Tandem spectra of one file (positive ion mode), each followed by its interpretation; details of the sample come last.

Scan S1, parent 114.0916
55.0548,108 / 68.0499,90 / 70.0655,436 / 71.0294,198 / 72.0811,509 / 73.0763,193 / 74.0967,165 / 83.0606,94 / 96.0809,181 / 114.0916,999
Composition C6H12NO+; not identified further. Elutes at 387 s.
Peak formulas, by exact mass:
55.0548 C4H7+ (C2H5NO lost)
68.0499 C4H6N+ (C2H6O lost)
70.0655 C4H8N+ (C2H4O lost)
72.0811 C4H10N+ (C2H2O lost)
96.0809 C6H10N+ (H2O lost)
114.0916 precursor

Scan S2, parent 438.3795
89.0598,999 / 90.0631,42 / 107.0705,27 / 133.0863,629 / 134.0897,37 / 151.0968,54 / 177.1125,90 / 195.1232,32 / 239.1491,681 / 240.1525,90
Likely formula C23H48O6 ([M+NH4]+, ion C23H52NO6+). Class: Organooxygen compounds. Elutes at 377 s.
Peak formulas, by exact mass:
151.0968 C6H15O4+
239.1491 C10H23O6+
Structure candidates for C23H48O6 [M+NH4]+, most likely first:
2-[2-[2-[2-(2-tridecoxyethoxy)ethoxy]ethoxy]ethoxy]ethanol, CCCCCCCCCCCCCOCCOCCOCCOCCOCCO, p=0.13
CCCCCCCCCCCC(C)OCCOCCOCCOCCOCCO (in silico), p=0.08
CCCCCCCC(CCCCC)OCCOCCOCCOCCOCCO, p=0.03
not listed, p=0.76

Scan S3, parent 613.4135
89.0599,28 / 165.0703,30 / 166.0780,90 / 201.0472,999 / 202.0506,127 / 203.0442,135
Unassigned. Elutes at 387 s.

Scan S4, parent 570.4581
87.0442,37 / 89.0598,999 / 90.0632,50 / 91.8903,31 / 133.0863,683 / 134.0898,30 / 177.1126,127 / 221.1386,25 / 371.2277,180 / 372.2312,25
Likely formula C29H60O9 ([M+NH4]+, ion C29H64NO9+). Class: Organooxygen compounds. Elutes at 371 s.
Peak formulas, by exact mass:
89.0598 C4H9O2+
133.0863 C6H13O3+
177.1126 C8H17O4+
371.2277 C16H35O9+
Structure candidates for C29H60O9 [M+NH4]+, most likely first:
CCCCCCCCCCCC(C)OCCOCCOCCOCCOCCOCCOCCOCCO, p=0.26
CCCCCCCCCCCCCOCCOCCOCCOCCOCCOCCOCCOCCO, p=0.14
CCCCCCCCCCC(CC)OCCOCCOCCOCCOCCOCCOCCOCCO (in silico), p=0.04
CCCCCCC(CCCCCC)OCCOCCOCCOCCOCCOCCOCCOCCO (in silico), p=0.03
not listed, p=0.53

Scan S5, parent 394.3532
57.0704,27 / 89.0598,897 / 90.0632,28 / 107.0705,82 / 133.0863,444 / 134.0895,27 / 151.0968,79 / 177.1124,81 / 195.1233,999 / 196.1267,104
Likely formula C21H44O5 ([M+NH4]+, ion C21H48NO5+). Class: Organooxygen compounds. Elutes at 377 s.
Peak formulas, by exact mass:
107.0705 C4H11O3+
151.0968 C6H15O4+
195.1233 C8H19O5+
Structure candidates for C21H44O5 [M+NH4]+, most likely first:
2-[2-[2-(2-tridecoxyethoxy)ethoxy]ethoxy]ethanol, CCCCCCCCCCCCCOCCOCCOCCOCCO, p=0.13
2-[2-[2-(2-tridecan-7-yloxyethoxy)ethoxy]ethoxy]ethanol, CCCCCCC(CCCCCC)OCCOCCOCCOCCO, p=0.06
CCCCCCCCCCCC(C)OCCOCCOCCOCCO (in silico), p=0.04
not listed, p=0.77

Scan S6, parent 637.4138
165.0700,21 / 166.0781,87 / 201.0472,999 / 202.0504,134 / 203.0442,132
No annotation. Elutes at 377 s.

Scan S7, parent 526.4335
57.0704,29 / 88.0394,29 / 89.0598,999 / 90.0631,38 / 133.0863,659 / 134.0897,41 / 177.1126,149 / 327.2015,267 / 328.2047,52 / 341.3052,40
Likely formula C27H56O8 ([M+NH4]+, ion C27H60NO8+). Class: Organooxygen compounds. Elutes at 373 s.
Peak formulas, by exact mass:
327.2015 C14H31O8+
Structure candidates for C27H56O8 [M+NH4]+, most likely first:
CCCCCCCCCCCCCOCCOCCOCCOCCOCCOCCOCCO, p=0.19
CCCCCCCCCCCC(C)OCCOCCOCCOCCOCCOCCOCCO (in silico), p=0.10
not listed, p=0.71

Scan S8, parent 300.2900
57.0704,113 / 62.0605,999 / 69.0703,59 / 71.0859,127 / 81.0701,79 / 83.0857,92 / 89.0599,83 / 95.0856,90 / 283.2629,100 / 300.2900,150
Level 2: Palmitoylethanolamide | C18H37NO2 | [M+H]+ | CCCCCCCCCCCCCCCC(=O)NCCO Branching and double-bond position are not determined by this spectrum. Class: Carboximidic acids and derivatives. Elutes at 370 s.
Peak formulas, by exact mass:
57.0704 C4H9+
62.0605 C2H8NO+
69.0703 C5H9+
71.0859 C5H11+
81.0701 C6H9+
83.0857 C6H11+
95.0856 C7H11+
283.2629 C18H35O2+ (NH3 lost)
300.2900 precursor

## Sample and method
Organism: Homo sapiens
Mass spectrometer: Q Exactive
Preparation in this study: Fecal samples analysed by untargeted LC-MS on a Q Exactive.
Material: feces
Clinical group: inflammatory bowel disease
Project: IBD Stool Samples Metabolomics
Tags: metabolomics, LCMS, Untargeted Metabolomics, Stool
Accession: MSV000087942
